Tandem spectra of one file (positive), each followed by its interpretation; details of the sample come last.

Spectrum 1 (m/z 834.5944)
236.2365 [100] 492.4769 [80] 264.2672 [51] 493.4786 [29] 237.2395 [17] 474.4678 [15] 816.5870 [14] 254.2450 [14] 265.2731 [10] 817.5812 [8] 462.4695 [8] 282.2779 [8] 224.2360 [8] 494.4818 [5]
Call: C44H84NO13+; most likely C44H83NO13 as [M+H]+. No structure assigned. Likely class: Sphingolipids. Confidence 0.99. Eluted at 9.5 min.
Peak formulas, by exact mass: 224.2360: C15H30N+; 236.2365: C16H30N+; 254.2450: C16H32NO+; 264.2672: C18H34N+; 282.2779: C18H36NO+; 474.4678: C32H60NO+; 492.4769: C32H62NO2+; 816.5870: C44H82NO12+ (loss of H2O)

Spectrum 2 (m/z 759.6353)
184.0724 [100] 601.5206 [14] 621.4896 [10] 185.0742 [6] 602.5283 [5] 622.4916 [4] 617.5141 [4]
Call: Level 3: SM 38:1;O2 | C43H87N2O6P | [M+H]+. Eluted at 10.0 min.
Peak formulas, by exact mass: 184.0724: C5H15NO4P+; 621.4896: C33H70N2O6P+

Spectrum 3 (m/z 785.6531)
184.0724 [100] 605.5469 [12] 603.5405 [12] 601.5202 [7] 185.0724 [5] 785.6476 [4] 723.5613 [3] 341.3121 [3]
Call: SM 40:2;O2, C45H89N2O6P, [M+H]+; sphingomyelin by its class-specific fragments. Eluted at 9.6 min.
Peak formulas, by exact mass: 184.0724: C5H15NO4P+; 785.6476: precursor

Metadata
Source given for the study: food metagenome
Mass spectrometer: maXis
Preparation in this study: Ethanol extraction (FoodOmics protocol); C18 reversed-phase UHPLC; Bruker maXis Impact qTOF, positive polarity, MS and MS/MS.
Extract: ethanol
Material: cow milk
Method: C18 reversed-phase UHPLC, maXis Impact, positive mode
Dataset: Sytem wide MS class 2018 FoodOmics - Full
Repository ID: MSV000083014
